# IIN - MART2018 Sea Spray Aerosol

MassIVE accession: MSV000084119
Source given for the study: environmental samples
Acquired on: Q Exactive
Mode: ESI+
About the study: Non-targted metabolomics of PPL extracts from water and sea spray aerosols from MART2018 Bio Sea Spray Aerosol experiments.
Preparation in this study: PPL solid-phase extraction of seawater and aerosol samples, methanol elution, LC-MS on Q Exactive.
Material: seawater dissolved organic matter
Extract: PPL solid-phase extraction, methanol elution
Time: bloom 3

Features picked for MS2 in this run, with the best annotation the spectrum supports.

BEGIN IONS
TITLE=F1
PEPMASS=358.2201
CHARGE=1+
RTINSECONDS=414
89.0591 78 C4H9O2+
97.0641 106 C6H9O+
107.0484 39
115.0745 38
121.0639 99 C8H9O+
133.0639 43 C9H9O+
133.0850 45 C6H13O3+
141.0900 767 C8H13O2+
147.0430 83 C9H7O2+
149.0951 128 C10H13O+
165.0898 36
175.1106 251 C12H15O+
191.1051 20
217.1209 68
219.1367 21
235.1312 38
237.1470 999 C14H21O3+
261.1469 35
279.1573 92 C16H23O4+ (C2H9NO2 lost)
281.1729 139 C16H25O4+ (C2H7NO2 lost)
305.1722 20
323.1831 318 C18H27O5+ (H2O + NH3 lost)
END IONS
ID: Composition C18H32NO6+; not identified further. (p = 0.98)

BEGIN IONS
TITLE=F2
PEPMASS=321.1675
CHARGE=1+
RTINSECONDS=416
107.0849 155 C8H11+
119.0848 138 C9H11+
135.0794 177 C9H11O+
145.1002 138 C11H13+
151.0745 125 C9H11O2+
161.0950 125 C11H13O+
167.0692 186 C9H11O3+
173.0950 125 C12H13O+
175.1105 128 C12H15O+
205.1211 200 C13H17O2+
215.1414 138 C15H19O+
223.1308 128 C13H19O3+ (C5H6O2 lost)
235.1310 133 C14H19O3+ (C4H6O2 lost)
243.1365 171 C16H19O2+ (C2H6O3 lost)
247.1311 190 C15H19O3+ (C3H6O2 lost)
257.1521 189 C17H21O2+ (CH2O2 + H2O lost)
261.1473 180 C16H21O3+ (C2H4O2 lost)
275.1624 203 C17H23O3+ (CH2O2 lost)
285.1468 190 C18H21O3+ (2 H2O lost)
303.1574 471 C18H23O4+ (H2O lost)
303.1936 131
321.1671 999 C18H25O5+ precursor
END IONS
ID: Composition C18H25O5+; not identified further. (p = 0.99)

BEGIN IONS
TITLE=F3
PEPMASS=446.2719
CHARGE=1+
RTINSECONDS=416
87.0435 36
89.0592 325 C4H9O2+
104.1063 92
121.0640 67 C8H9O+
133.0851 122 C6H13O3+
135.0795 113 C9H11O+
141.0900 93 C8H13O2+
147.0431 59 C9H7O2+
161.0951 284 C11H13O+
177.1109 50 C8H17O4+
184.0721 83
187.1102 41 C13H15O+
205.1209 83 C13H17O2+
217.1209 49 C14H17O2+
223.1311 43 C13H19O3+
261.1468 43
267.1566 36
279.1572 39
311.1833 999 C17H27O5+
355.2093 82 C19H31O6+ (C3H9NO2 lost)
411.2368 80
446.2774 98
END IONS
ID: C22H40NO8+; most likely C22H36O8 as [M+NH4]+. No structure assigned. (p = 0.97)

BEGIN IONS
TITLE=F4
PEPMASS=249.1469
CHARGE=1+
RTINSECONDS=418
109.0276 29
121.0274 223 C7H5O2+
147.0429 49 C9H7O2+
147.0793 12
161.0950 11
165.0534 999 C9H9O3+ (C6H12 lost)
175.0739 11
187.1103 19
205.1207 30
213.1256 10
231.1362 51 C15H19O2+ (H2O lost)
249.1467 476 C15H21O3+ precursor
END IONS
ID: Composition C15H21O3+; not identified further. (p = 1.00)

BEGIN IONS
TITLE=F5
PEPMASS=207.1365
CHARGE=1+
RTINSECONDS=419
105.0691 288 C8H9+
107.0848 187 C8H11+
109.0640 150 C7H9O+ (C6H10O lost)
119.0847 362 C9H11+ (C4H8O2 lost)
120.0800 149
121.1003 269 C9H13+ (C4H6O2 lost)
123.0796 141 C8H11O+ (C5H8O lost)
133.0638 187 C9H9O+ (C4H10O lost)
133.1002 185 C10H13+ (C3H6O2 lost)
139.1107 264 C9H15O+ (C4H4O lost)
145.1002 145 C11H13+ (C2H6O2 lost)
147.0794 426 C10H11O+ (C3H8O lost)
147.1158 528 C11H15+ (C2H4O2 lost)
149.0951 161 C10H13O+ (C3H6O lost)
151.0743 246 C9H11O2+ (C4H8 lost)
161.0950 195 C11H13O+ (C2H6O lost)
161.1314 202 C12H17+ (CH2O2 lost)
165.1263 175 C11H17O+ (C2H2O lost)
171.1156 133 C13H15+ (2 H2O lost)
189.0899 138
189.1260 692 C13H17O+ (H2O lost)
207.1364 999 C13H19O2+ precursor
END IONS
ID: Level 4: C13H19O2+.

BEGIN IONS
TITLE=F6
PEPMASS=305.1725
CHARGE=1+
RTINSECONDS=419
107.0849 134 C8H11+
109.0641 183 C7H9O+
111.0796 120 C7H11O+
119.0847 122 C9H11+
133.1002 128 C10H13+
145.1003 165 C11H13+
147.0795 161 C10H11O+
151.0741 131 C9H11O2+
159.1159 139 C12H15+
161.0951 134 C11H13O+
171.1155 118 C13H15+
187.1104 129 C13H15O+
203.1051 117 C13H15O2+
227.1416 181 C16H19O+ (C2H6O3 lost)
245.1521 240 C16H21O2+ (C2H4O2 lost)
247.1313 138 C15H19O3+ (C3H6O lost)
259.1677 167 C17H23O2+ (CH2O2 lost)
263.1625 575 C16H23O3+ (C2H2O lost)
269.1521 133 C18H21O2+ (2 H2O lost)
287.1268 118
287.1623 418 C18H23O3+ (H2O lost)
305.1726 999 C18H25O4+ precursor
END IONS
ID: Composition C18H25O4+; not identified further. (p = 1.00)

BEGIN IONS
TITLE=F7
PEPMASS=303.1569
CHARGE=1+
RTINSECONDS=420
81.0695 118 C6H9+
97.0642 187 C6H9O+
105.0692 123 C8H9+
109.0641 121 C7H9O+
119.0848 153 C9H11+
131.0847 110 C10H11+
133.1004 113 C10H13+
143.0845 111 C11H11+
145.1003 127 C11H13+
157.1003 111 C12H13+
161.0949 125 C11H13O+
187.0741 196 C12H11O2+
197.1314 121 C15H17+
201.1258 114 C14H17O+
225.1265 192 C16H17O+ (C2H6O3 lost)
243.1363 237 C16H19O2+ (C2H4O2 lost)
247.0949 437 C14H15O4+ (C4H8 lost)
257.1513 216 C17H21O2+ (CH2O2 lost)
267.1359 146 C18H19O2+ (2 H2O lost)
285.1469 613 C18H21O3+ (H2O lost)
285.1830 205
303.1569 999 C18H23O4+ precursor
END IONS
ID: Composition C18H23O4+; not identified further. (p = 1.00)

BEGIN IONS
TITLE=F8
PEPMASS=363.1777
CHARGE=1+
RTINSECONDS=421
85.0643 166 C5H9O+
93.0694 146 C7H9+
95.0485 157 C6H7O+
105.0692 158 C8H9+
107.0849 178 C8H11+
119.0848 193 C9H11+
121.0639 156 C8H9O+
121.1003 161 C9H13+
133.1003 184 C10H13+
145.1004 162 C11H13+
157.1001 198 C12H13+
161.0951 199 C11H13O+
171.1158 178 C13H15+
243.1364 148 C16H19O2+
257.1518 149 C17H21O2+
285.1468 165 C18H21O3+ (C2H6O3 lost)
299.1623 273 C19H23O3+ (CH2O2 + H2O lost)
317.1731 248 C19H25O4+ (CH2O2 lost)
327.1572 224 C20H23O4+ (2 H2O lost)
345.1671 436 C20H25O5+ (H2O lost)
345.2046 227
363.1765 999 C20H27O6+ precursor
END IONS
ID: C20H27O6+; most likely C20H26O6 as [M+H]+. No structure assigned. (p = 0.92)

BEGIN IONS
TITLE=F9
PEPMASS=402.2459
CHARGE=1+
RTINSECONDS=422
89.0591 138 C4H9O2+
97.0641 29
107.0482 17
115.0745 19
121.0639 78 C8H9O+
133.0638 49 C9H9O+
133.0849 117 C6H13O3+
141.0899 230 C8H13O2+
147.0429 39
147.0793 21
149.0950 55 C10H13O+
165.0898 29
175.1105 160 C12H15O+
217.1208 32
219.1364 43 C14H19O2+
237.1467 34
261.1468 18
279.1571 46
281.1727 999 C16H25O4+
325.1984 43 C18H29O5+ (C2H7NO2 lost)
367.2092 79 C20H31O6+ (H2O + NH3 lost)
385.2201 20
END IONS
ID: C20H36NO7+; most likely C20H32O7 as [M+NH4]+. No structure assigned. (p = 0.84)

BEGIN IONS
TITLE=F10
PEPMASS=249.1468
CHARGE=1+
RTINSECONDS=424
105.0691 64 C8H9+
107.0849 54 C8H11+
109.0277 74 C6H5O2+
119.0847 90 C9H11+
121.0275 122 C7H5O2+
133.1003 71 C10H13+
147.0793 79 C10H11O+
157.1002 55 C12H13+ (C3H8O3 lost)
161.0950 87 C11H13O+ (C4H8O2 lost)
161.1314 67 C12H17+ (C3H4O3 lost)
165.0535 500 C9H9O3+ (C6H12 lost)
165.0899 70 C10H13O2+ (C5H8O lost)
175.0742 78 C11H11O2+ (C4H10O lost)
185.1310 61 C14H17+ (CH2O2 + H2O lost)
187.1106 61 C13H15O+ (C2H6O2 lost)
189.0896 84 C12H13O2+ (C3H8O lost)
189.1260 151 C13H17O+ (C2H4O2 lost)
203.1046 61 C13H15O2+ (C2H6O lost)
203.1416 127 C14H19O+ (CH2O2 lost)
213.1259 64 C15H17O+ (2 H2O lost)
231.1363 227 C15H19O2+ (H2O lost)
249.1466 999 C15H21O3+ precursor
END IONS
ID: Composition C15H21O3+; not identified further. (p = 1.00)

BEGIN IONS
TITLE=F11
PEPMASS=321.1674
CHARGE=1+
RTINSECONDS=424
95.0849 214 C7H11+
105.0691 192 C8H9+
107.0848 229 C8H11+
109.0642 190 C7H9O+
119.0847 206 C9H11+
121.0275 195 C7H5O2+
135.0794 205 C9H11O+
145.1002 191 C11H13+
159.1156 218 C12H15+
161.0950 194 C11H13O+
167.0692 847 C9H11O3+
173.0951 217 C12H13O+
187.1107 196 C13H15O+
215.1062 238
233.1155 549 C14H17O3+ (C4H8O2 lost)
243.1363 210 C16H19O2+ (C2H6O3 lost)
257.1517 301 C17H21O2+ (CH2O2 + H2O lost)
261.1468 321 C16H21O3+ (C2H4O2 lost)
275.1624 272 C17H23O3+ (CH2O2 lost)
285.1468 253 C18H21O3+ (2 H2O lost)
303.1572 604 C18H23O4+ (H2O lost)
321.1671 999 C18H25O5+ precursor
END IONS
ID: Composition C18H25O5+; not identified further. (p = 1.00)

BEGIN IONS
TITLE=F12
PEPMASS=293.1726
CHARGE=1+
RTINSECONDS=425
89.0590 65
111.0795 55 C7H11O+
121.0274 115 C7H5O2+
121.0638 133 C8H9O+
147.0428 272 C9H7O2+
147.0792 154 C10H11O+
161.0948 84 C11H13O+
165.0897 66 C10H13O2+
171.0790 57
173.0947 58 C12H13O+
175.0739 123 C11H11O2+
187.1102 156 C13H15O+
198.1023 58 C14H14O+•
203.1415 65 C14H19O+ (C3H6O3 lost)
205.1207 201 C13H17O2+ (C4H8O2 lost)
209.0793 87 C11H13O4+ (C6H12 lost)
209.1153 108 C12H17O3+ (C5H8O lost)
213.1257 213 C15H17O+ (C2H8O3 lost)
231.1362 343 C15H19O2+ (C2H6O2 lost)
249.1465 155 C15H21O3+ (C2H4O lost)
275.1618 64 C17H23O3+ (H2O lost)
293.1723 999 C17H25O4+ precursor
END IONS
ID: Composition C17H25O4+; not identified further. (p = 0.98)
